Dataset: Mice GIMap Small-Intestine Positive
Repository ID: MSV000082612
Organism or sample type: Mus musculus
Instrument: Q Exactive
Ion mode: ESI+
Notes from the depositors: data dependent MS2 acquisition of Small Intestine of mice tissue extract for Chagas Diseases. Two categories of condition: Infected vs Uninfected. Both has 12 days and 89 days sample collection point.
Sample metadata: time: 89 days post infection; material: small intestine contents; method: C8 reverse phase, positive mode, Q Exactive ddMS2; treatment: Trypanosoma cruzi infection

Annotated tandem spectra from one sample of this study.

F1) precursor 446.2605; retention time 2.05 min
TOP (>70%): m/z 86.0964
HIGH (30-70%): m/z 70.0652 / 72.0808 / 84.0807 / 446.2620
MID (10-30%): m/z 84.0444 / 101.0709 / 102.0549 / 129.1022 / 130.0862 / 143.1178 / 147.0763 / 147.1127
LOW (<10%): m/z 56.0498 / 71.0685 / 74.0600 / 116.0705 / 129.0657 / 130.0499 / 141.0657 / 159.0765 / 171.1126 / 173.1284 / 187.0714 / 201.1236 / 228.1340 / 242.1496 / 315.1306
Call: The ion is C19H36N5O7+. This ion alone may not settle the call. Estimated probability 0.96.
Assigned peaks: 56.0498 C3H6N+ | 70.0652 C4H8N+ | 72.0808 C4H10N+ | 74.0600 C3H8NO+ | 84.0444 C4H6NO+ | 84.0807 C5H10N+ | 86.0964 C5H12N+ | 101.0709 C4H9N2O+ | 102.0549 C4H8NO2+ | 116.0705 C5H10NO2+ | 129.0657 C5H9N2O2+ | 129.1022 C6H13N2O+ | 130.0499 C5H8NO3+ | 130.0862 C6H12NO2+ | 141.0657 C6H9N2O2+ | 143.1178 C7H15N2O+ | 147.0763 C5H11N2O3+ | 147.1127 C6H15N2O2+ | 159.0765 C6H11N2O3+ | 171.1126 C8H15N2O2+ | 173.1284 C8H17N2O2+ | 187.0714 C7H11N2O4+ | 201.1236 C9H17N2O3+ | 228.1340 C10H18N3O3+ | 242.1496 C11H20N3O3+ | 315.1306 C12H19N4O6+ | 446.2620 precursor

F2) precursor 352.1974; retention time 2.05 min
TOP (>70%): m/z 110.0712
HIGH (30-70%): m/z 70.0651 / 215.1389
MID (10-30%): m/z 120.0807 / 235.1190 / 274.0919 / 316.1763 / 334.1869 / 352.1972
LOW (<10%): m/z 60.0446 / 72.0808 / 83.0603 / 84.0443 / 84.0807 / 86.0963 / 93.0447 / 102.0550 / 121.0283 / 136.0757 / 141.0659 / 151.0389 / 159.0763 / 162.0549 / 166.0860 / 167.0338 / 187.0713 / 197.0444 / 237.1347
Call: Likely formula C16H25N5O4 ([M+H]+, ion C16H26N5O4+). Estimated probability 0.98.
Assigned peaks: 70.0651 C4H8N+ | 72.0808 C4H10N+ | 83.0603 C4H7N2+ | 84.0443 C4H6NO+ | 84.0807 C5H10N+ | 86.0963 C5H12N+ | 93.0447 C5H5N2+ | 110.0712 C5H8N3+ | 120.0807 C8H10N+ | 121.0283 C7H5O2+ | 215.1389 C10H19N2O3+ | 235.1190 C11H15N4O2+ | 316.1763 C16H22N5O2+ (2 H2O lost) | 334.1869 C16H24N5O3+ (H2O lost) | 352.1972 precursor
Ranked candidates for C16H25N5O4 [M+H]+: CC(C)C(NC(=O)C1CCCN1C(=O)C(N)Cc1cnc[nH]1)C(=O)O (40%) | none of these (60%)

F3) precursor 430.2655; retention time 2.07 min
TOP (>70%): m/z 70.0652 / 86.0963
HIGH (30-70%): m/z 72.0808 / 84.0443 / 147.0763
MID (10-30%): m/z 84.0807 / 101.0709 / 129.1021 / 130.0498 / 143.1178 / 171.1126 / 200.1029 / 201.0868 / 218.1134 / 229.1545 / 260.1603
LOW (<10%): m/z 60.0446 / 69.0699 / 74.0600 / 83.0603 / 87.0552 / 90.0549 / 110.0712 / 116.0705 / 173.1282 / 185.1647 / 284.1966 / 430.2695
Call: Likely formula C19H35N5O6 ([M+H]+, ion C19H36N5O6+). Estimated probability 0.95.
Assigned peaks: 60.0446 C2H6NO+ | 69.0699 C5H9+ | 70.0652 C4H8N+ | 72.0808 C4H10N+ | 74.0600 C3H8NO+ | 83.0603 C4H7N2+ | 84.0443 C4H6NO+ | 84.0807 C5H10N+ | 86.0963 C5H12N+ | 87.0552 C3H7N2O+ | 90.0549 C3H8NO2+ | 101.0709 C4H9N2O+ | 110.0712 C5H8N3+ | 116.0705 C5H10NO2+ | 129.1021 C6H13N2O+ | 130.0498 C5H8NO3+ | 143.1178 C7H15N2O+ | 147.0763 C5H11N2O3+ | 171.1126 C8H15N2O2+ | 173.1282 C8H17N2O2+ | 185.1647 C10H21N2O+ | 200.1029 C8H14N3O3+ | 201.0868 C8H13N2O4+ | 218.1134 C8H16N3O4+ | 229.1545 C11H21N2O3+ | 260.1603 C11H22N3O4+ | 284.1966 C14H26N3O3+ | 430.2695 precursor
